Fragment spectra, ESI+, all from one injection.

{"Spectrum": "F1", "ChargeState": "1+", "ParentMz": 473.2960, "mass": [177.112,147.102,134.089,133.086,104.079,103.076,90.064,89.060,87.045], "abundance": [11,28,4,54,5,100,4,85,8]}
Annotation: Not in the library, but it fragments like undecaethylene glycol (OCCOCCOCCOCCOCCOCCOCCOCCOCCOCCOCCO) offset by -30.0106 = -CH2O. Formula C21H44O11, [M+H]+. The scaffold is a hypothesis. RT = 3.9 min.
Peak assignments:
  87.045 = C4H7O2+
  89.060 = C4H9O2+
  103.076 = C5H11O2+
  133.086 = C6H13O3+
  147.102 = C7H15O3+
  177.112 = C8H17O4+

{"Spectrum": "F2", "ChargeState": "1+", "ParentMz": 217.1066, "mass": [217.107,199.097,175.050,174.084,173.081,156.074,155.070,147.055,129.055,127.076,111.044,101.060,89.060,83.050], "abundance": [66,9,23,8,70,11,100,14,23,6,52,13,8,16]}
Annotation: Ion formula C10H17O5+; adduct and structure open. Confidence 0.99. RT = 3.9 min.
Peak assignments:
  83.050 = C5H7O+
  89.060 = C4H9O2+
  101.060 = C5H9O2+
  111.044 = C6H7O2+
  127.076 = C7H11O2+ (C3H6O3 lost)
  129.055 = C6H9O3+ (C4H8O2 lost)
  199.097 = C10H15O4+ (H2O lost)
  217.107 = C10H17O5+ (precursor)

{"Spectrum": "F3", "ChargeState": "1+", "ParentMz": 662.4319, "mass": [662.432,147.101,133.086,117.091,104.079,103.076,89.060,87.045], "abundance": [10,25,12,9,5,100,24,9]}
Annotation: Ion C30H64NO14+, likely [M+NH4]+ of C30H60O14; structure open. Likely class: Organooxygen compounds. Confidence 0.98. RT = 4.0 min.
Peak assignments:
  87.045 = C4H7O2+
  89.060 = C4H9O2+
  103.076 = C5H11O2+
  117.091 = C6H13O2+
  133.086 = C6H13O3+
  147.101 = C7H15O3+
  662.432 = C30H64NO14+ (precursor)
Chance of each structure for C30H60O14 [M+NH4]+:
  C=CCOCCOCCOCCOCCOCCOCCOCCOCCOCCOCCOCCOCCOCCOC 0.30
  COCCOCCOCCOCCOCCOCCOCCOCCOCCOCCOCCOCCOC1CCCCO1 0.11
  COCCOCCOCCOCCOCCOCCOCCOCCOCCOCCOCCOCCC(=O)OC(C)(C)C 0.05
  C=COCCCOCCOCCOCCOCCOCCOCCOCCOCCOCCOCCOCCOCCOC 0.04
  something else 0.50

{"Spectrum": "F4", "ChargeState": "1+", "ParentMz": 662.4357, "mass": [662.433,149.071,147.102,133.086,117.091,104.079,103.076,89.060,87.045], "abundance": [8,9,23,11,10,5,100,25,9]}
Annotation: Ion C30H64NO14+, likely [M+NH4]+ of C30H60O14; structure open. Likely class: Organooxygen compounds. Confidence 0.97. RT = 4.1 min.
Peak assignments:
  87.045 = C4H7O2+
  89.060 = C4H9O2+
  103.076 = C5H11O2+
  117.091 = C6H13O2+
  133.086 = C6H13O3+
  147.102 = C7H15O3+
  662.433 = C30H64NO14+ (precursor)
Chance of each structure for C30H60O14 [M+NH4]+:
  C=CCOCCOCCOCCOCCOCCOCCOCCOCCOCCOCCOCCOCCOCCOC 0.30
  COCCOCCOCCOCCOCCOCCOCCOCCOCCOCCOCCOCCOC1CCCCO1 0.11
  COCCOCCOCCOCCOCCOCCOCCOCCOCCOCCOCCOCCC(=O)OC(C)(C)C 0.05
  C=COCCCOCCOCCOCCOCCOCCOCCOCCOCCOCCOCCOCCOCCOC 0.04
  something else 0.50

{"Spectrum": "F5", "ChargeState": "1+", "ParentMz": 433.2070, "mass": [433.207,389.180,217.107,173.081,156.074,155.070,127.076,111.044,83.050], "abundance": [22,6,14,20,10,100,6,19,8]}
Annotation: Ion formula C20H33O10+; adduct and structure open. Likely class: Carboxylic acids and derivatives. Possibly formed in the source. Confidence 0.94. RT = 4.1 min.
Peak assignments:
  83.050 = C5H7O+
  111.044 = C6H7O2+
  127.076 = C7H11O2+
  217.107 = C10H17O5+
  389.180 = C18H29O9+ (C2H4O lost)
  433.207 = C20H33O10+ (precursor)

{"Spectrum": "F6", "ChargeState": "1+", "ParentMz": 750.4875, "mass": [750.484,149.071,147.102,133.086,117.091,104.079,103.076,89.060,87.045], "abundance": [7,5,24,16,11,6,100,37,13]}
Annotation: Ion C34H72NO16+, likely [M+NH4]+ of C34H68O16; structure open. Likely class: Organooxygen compounds. Confidence 0.96. RT = 4.1 min.
Peak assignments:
  87.045 = C4H7O2+
  89.060 = C4H9O2+
  103.076 = C5H11O2+
  117.091 = C6H13O2+
  133.086 = C6H13O3+
  147.102 = C7H15O3+
  750.484 = C34H72NO16+ (precursor)
Chance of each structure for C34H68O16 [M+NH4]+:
  C=CCOCCOCCOCCOCCOCCOCCOCCOCCOCCOCCOCCOCCOCCOCCOCCOC 0.44
  C=C(C)OCCOCCOCCOCCOCCOCCOCCOCCOCCOCCOCCOCCOCCOCCOCCOC (in silico) 0.03
  C=COCCCOCCOCCOCCOCCOCCOCCOCCOCCOCCOCCOCCOCCOCCOCCOC 0.03
  COCCOCCOCCOCCOCCOCCOCCOCCOCCOCCOCCOCCOCCOCCOC1CCCCO1 (in silico) 0.03
  something else 0.47

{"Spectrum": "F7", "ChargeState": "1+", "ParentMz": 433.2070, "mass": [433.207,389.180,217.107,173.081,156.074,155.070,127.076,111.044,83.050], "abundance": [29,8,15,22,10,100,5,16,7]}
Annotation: Ion formula C20H33O10+; adduct and structure open. Likely class: Carboxylic acids and derivatives. Possibly formed in the source. Confidence 0.94. RT = 4.2 min.
Peak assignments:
  83.050 = C5H7O+
  111.044 = C6H7O2+
  127.076 = C7H11O2+
  217.107 = C10H17O5+
  389.180 = C18H29O9+ (C2H4O lost)
  433.207 = C20H33O10+ (precursor)

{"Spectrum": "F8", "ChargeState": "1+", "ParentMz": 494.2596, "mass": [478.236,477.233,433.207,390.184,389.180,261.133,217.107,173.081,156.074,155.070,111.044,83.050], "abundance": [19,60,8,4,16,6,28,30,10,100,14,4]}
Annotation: Ion C22H40NO11+, likely [M+NH4]+ of C22H36O11; structure open. Likely class: Carboxylic acids and derivatives. Confidence 0.99. RT = 4.2 min.
Peak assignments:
  83.050 = C5H7O+
  111.044 = C6H7O2+
  217.107 = C10H17O5+
  261.133 = C12H21O6+
  389.180 = C18H29O9+
  433.207 = C20H33O10+ (C2H7NO lost)
  477.233 = C22H37O11+ (NH3 lost)

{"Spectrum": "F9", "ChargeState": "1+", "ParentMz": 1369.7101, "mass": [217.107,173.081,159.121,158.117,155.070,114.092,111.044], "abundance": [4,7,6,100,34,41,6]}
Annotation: Unassigned. RT = 4.2 min

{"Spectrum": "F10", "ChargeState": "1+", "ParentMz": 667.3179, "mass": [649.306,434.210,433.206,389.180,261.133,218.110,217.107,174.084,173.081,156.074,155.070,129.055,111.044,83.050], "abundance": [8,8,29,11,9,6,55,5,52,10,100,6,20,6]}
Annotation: Ion C30H51O16+, likely [M+H]+ of C30H50O16; structure open. Likely class: Carboxylic acids and derivatives. Confidence 0.97. RT = 4.2 min.
Peak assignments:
  83.050 = C5H7O+
  111.044 = C6H7O2+
  129.055 = C6H9O3+
  217.107 = C10H17O5+
  261.133 = C12H21O6+
  389.180 = C18H29O9+
  433.206 = C20H33O10+
  649.306 = C30H49O15+ (H2O lost)

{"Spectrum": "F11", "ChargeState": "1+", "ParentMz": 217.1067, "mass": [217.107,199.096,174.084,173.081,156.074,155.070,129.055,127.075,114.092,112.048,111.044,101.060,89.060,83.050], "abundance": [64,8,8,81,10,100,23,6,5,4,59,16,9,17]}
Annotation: Ion formula C10H17O5+; adduct and structure open. Possibly formed in the source. Confidence 0.99. RT = 4.2 min.
Peak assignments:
  83.050 = C5H7O+
  89.060 = C4H9O2+
  101.060 = C5H9O2+
  111.044 = C6H7O2+
  127.075 = C7H11O2+ (C3H6O3 lost)
  129.055 = C6H9O3+ (C4H8O2 lost)
  199.096 = C10H15O4+ (H2O lost)
  217.107 = C10H17O5+ (precursor)

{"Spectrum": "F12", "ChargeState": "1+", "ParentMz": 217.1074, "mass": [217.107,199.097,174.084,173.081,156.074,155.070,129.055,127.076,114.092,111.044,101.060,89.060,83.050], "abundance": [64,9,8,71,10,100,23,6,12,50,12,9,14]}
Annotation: Ion formula C10H17O5+; adduct and structure open. Possibly formed in the source. Confidence 0.99. RT = 4.3 min.
Peak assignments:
  83.050 = C5H7O+
  89.060 = C4H9O2+
  101.060 = C5H9O2+
  111.044 = C6H7O2+
  127.076 = C7H11O2+ (C3H6O3 lost)
  129.055 = C6H9O3+ (C4H8O2 lost)
  199.097 = C10H15O4+ (H2O lost)
  217.107 = C10H17O5+ (precursor)

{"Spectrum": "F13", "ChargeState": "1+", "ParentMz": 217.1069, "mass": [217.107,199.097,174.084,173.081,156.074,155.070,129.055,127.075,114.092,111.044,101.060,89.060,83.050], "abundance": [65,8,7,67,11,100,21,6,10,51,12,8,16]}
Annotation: Ion formula C10H17O5+; adduct and structure open. Confidence 0.99. RT = 4.4 min.
Peak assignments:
  83.050 = C5H7O+
  89.060 = C4H9O2+
  101.060 = C5H9O2+
  111.044 = C6H7O2+
  127.075 = C7H11O2+ (C3H6O3 lost)
  129.055 = C6H9O3+ (C4H8O2 lost)
  199.097 = C10H15O4+ (H2O lost)
  217.107 = C10H17O5+ (precursor)

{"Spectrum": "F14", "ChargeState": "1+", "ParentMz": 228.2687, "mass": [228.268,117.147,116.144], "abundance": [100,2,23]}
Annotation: Ion formula C15H34N+; adduct and structure open. Likely class: Organonitrogen compounds. Confidence 1.00. RT = 4.7 min.
Peak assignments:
  116.144 = C7H18N+
  228.268 = C15H34N+ (precursor)

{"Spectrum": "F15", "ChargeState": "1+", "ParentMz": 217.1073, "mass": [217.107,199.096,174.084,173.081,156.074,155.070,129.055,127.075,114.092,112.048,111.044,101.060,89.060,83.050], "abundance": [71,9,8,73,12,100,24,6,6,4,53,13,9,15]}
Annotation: Ion formula C10H17O5+; adduct and structure open. Confidence 0.99. RT = 4.7 min.
Peak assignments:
  83.050 = C5H7O+
  89.060 = C4H9O2+
  101.060 = C5H9O2+
  111.044 = C6H7O2+
  127.075 = C7H11O2+ (C3H6O3 lost)
  129.055 = C6H9O3+ (C4H8O2 lost)
  199.096 = C10H15O4+ (H2O lost)
  217.107 = C10H17O5+ (precursor)

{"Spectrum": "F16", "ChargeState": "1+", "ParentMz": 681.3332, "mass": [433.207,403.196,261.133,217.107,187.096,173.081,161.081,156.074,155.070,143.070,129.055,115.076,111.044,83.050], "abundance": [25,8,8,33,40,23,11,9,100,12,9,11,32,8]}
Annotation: Ion C31H53O16+, likely [M+H]+ of C31H52O16; structure open. Likely class: Carboxylic acids and derivatives. Confidence 0.92. RT = 4.7 min.
Peak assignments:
  83.050 = C5H7O+
  111.044 = C6H7O2+
  115.076 = C6H11O2+
  129.055 = C6H9O3+
  143.070 = C7H11O3+
  161.081 = C7H13O4+
  187.096 = C9H15O4+
  217.107 = C10H17O5+
  261.133 = C12H21O6+
  403.196 = C19H31O9+
  433.207 = C20H33O10+

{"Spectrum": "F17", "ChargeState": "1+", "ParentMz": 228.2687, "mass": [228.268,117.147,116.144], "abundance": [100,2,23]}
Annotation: Ion formula C15H34N+; adduct and structure open. Likely class: Organonitrogen compounds. Confidence 0.98. RT = 4.7 min.
Peak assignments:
  116.144 = C7H18N+
  228.268 = C15H34N+ (precursor)

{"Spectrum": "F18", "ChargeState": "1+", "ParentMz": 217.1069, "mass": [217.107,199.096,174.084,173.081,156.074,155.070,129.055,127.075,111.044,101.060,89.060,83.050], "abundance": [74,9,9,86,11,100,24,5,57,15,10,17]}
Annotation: Ion formula C10H17O5+; adduct and structure open. Confidence 0.99. RT = 4.8 min.
Peak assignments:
  83.050 = C5H7O+
  89.060 = C4H9O2+
  101.060 = C5H9O2+
  111.044 = C6H7O2+
  127.075 = C7H11O2+ (C3H6O3 lost)
  129.055 = C6H9O3+ (C4H8O2 lost)
  199.096 = C10H15O4+ (H2O lost)
  217.107 = C10H17O5+ (precursor)

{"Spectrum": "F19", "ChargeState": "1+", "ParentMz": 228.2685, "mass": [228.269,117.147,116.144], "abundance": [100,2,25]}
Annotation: Ion formula C15H34N+; adduct and structure open. Likely class: Organonitrogen compounds. Confidence 1.00. RT = 4.9 min.
Peak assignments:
  116.144 = C7H18N+
  228.269 = C15H34N+ (precursor)

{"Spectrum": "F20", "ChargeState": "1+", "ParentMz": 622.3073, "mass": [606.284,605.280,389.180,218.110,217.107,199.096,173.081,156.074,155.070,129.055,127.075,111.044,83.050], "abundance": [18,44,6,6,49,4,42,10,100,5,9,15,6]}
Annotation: Ion C28H48NO14+, likely [M+NH4]+ of C28H44O14; structure open. Likely class: Carboxylic acids and derivatives. Confidence 0.98. RT = 4.9 min.
Peak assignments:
  83.050 = C5H7O+
  111.044 = C6H7O2+
  127.075 = C7H11O2+
  129.055 = C6H9O3+
  199.096 = C10H15O4+
  217.107 = C10H17O5+
  389.180 = C18H29O9+
  605.280 = C28H45O14+ (NH3 lost)

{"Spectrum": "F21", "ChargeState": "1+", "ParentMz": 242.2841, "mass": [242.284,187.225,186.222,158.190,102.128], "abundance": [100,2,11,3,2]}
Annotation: Ion formula C16H36N+; adduct and structure open. Likely class: Organonitrogen compounds. Confidence 1.00. RT = 4.9 min.
Peak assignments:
  102.128 = C6H16N+
  158.190 = C10H24N+ (C6H12 lost)
  186.222 = C12H28N+ (C4H8 lost)
  242.284 = C16H36N+ (precursor)

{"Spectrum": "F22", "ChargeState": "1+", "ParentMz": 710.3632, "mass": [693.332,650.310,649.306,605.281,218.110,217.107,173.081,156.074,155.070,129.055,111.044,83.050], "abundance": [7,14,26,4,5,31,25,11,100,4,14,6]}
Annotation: Ion C32H56NO16+, likely [M+NH4]+ of C32H52O16; structure open. Confidence 0.96. RT = 4.9 min.
Peak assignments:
  83.050 = C5H7O+
  111.044 = C6H7O2+
  129.055 = C6H9O3+
  217.107 = C10H17O5+
  605.281 = C28H45O14+
  649.306 = C30H49O15+ (C2H7NO lost)
  650.310 = C29H48NO15+ (C3H8O lost)
  693.332 = C32H53O16+ (NH3 lost)

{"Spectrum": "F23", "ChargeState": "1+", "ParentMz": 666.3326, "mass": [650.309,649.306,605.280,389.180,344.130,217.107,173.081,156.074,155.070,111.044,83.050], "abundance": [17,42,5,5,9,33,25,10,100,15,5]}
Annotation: Ion C30H52NO15+, likely [M+NH4]+ of C30H48O15; structure open. Likely class: Carboxylic acids and derivatives. Confidence 0.96. RT = 5.0 min.
Peak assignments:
  83.050 = C5H7O+
  111.044 = C6H7O2+
  217.107 = C10H17O5+
  344.130 = C22H18NO3+
  389.180 = C18H29O9+
  605.280 = C28H45O14+ (C2H7NO lost)
  649.306 = C30H49O15+ (NH3 lost)
Chance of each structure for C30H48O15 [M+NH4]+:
  O=C1CCCCC(=O)OCCOCCOC(=O)CCCCC(=O)OCCOCCOC(=O)CCCCC(=O)OCCOCCO1 (in silico) 0.21
  something else 0.79

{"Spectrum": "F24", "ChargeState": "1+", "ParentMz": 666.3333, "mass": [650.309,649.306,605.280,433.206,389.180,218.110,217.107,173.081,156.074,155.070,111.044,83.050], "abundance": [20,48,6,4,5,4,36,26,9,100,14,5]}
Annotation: Ion C30H52NO15+, likely [M+NH4]+ of C30H48O15; structure open. Likely class: Carboxylic acids and derivatives. Confidence 0.96. RT = 5.1 min.
Peak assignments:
  83.050 = C5H7O+
  111.044 = C6H7O2+
  217.107 = C10H17O5+
  389.180 = C18H29O9+
  433.206 = C20H33O10+
  605.280 = C28H45O14+ (C2H7NO lost)
  649.306 = C30H49O15+ (NH3 lost)
Chance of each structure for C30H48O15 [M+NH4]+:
  O=C1CCCCC(=O)OCCOCCOC(=O)CCCCC(=O)OCCOCCOC(=O)CCCCC(=O)OCCOCCO1 (in silico) 0.21
  something else 0.79

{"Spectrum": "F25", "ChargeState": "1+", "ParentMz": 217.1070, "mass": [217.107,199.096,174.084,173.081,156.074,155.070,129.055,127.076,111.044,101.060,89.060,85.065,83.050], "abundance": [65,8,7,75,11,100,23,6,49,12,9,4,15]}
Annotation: Ion formula C10H17O5+; adduct and structure open. Possibly formed in the source. Confidence 0.99. RT = 5.1 min.
Peak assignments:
  83.050 = C5H7O+
  85.065 = C5H9O+
  89.060 = C4H9O2+
  101.060 = C5H9O2+
  111.044 = C6H7O2+
  127.076 = C7H11O2+ (C3H6O3 lost)
  129.055 = C6H9O3+ (C4H8O2 lost)
  199.096 = C10H15O4+ (H2O lost)
  217.107 = C10H17O5+ (precursor)

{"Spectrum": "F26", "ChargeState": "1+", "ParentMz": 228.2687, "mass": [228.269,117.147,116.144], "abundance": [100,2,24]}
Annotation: Ion formula C15H34N+; adduct and structure open. Likely class: Organonitrogen compounds. Confidence 1.00. RT = 5.1 min.
Peak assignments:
  116.144 = C7H18N+
  228.269 = C15H34N+ (precursor)

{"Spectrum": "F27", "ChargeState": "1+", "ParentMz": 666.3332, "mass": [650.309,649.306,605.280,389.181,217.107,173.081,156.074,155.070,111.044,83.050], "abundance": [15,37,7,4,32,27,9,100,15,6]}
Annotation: Ion C30H52NO15+, likely [M+NH4]+ of C30H48O15; structure open. Likely class: Carboxylic acids and derivatives. Confidence 0.96. RT = 5.2 min.
Peak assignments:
  83.050 = C5H7O+
  111.044 = C6H7O2+
  217.107 = C10H17O5+
  389.181 = C18H29O9+
  605.280 = C28H45O14+ (C2H7NO lost)
  649.306 = C30H49O15+ (NH3 lost)
Chance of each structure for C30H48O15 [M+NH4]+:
  O=C1CCCCC(=O)OCCOCCOC(=O)CCCCC(=O)OCCOCCOC(=O)CCCCC(=O)OCCOCCO1 (in silico) 0.21
  something else 0.79

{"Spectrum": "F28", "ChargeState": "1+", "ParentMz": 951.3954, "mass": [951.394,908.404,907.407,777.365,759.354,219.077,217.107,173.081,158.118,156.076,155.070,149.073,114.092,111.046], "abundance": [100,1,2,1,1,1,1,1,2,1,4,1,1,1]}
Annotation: No annotation. RT = 5.2 min

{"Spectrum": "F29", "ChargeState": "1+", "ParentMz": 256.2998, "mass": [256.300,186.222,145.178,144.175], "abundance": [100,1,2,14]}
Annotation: Ion formula C17H38N+; adduct and structure open. Confidence 1.00. RT = 5.2 min.
Peak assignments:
  144.175 = C9H22N+
  186.222 = C12H28N+ (C5H10 lost)
  256.300 = C17H38N+ (precursor)

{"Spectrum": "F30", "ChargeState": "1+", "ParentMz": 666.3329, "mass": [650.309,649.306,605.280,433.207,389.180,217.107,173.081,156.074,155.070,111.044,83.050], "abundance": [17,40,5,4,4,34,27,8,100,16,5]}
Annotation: Ion C30H52NO15+, likely [M+NH4]+ of C30H48O15; structure open. Likely class: Carboxylic acids and derivatives. Confidence 0.96. RT = 5.3 min.
Peak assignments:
  83.050 = C5H7O+
  111.044 = C6H7O2+
  217.107 = C10H17O5+
  389.180 = C18H29O9+
  433.207 = C20H33O10+
  605.280 = C28H45O14+ (C2H7NO lost)
  649.306 = C30H49O15+ (NH3 lost)
Chance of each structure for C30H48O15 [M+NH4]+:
  O=C1CCCCC(=O)OCCOCCOC(=O)CCCCC(=O)OCCOCCOC(=O)CCCCC(=O)OCCOCCO1 (in silico) 0.21
  something else 0.79

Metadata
Sample origin: Homo sapiens
MS platform: Q Exactive
Preparation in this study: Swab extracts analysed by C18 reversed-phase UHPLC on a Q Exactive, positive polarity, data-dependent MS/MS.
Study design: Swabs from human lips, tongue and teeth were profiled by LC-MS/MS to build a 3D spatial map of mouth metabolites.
Method: C18 RP-UHPLC, Q Exactive, positive mode
Material: mouth swab
Project: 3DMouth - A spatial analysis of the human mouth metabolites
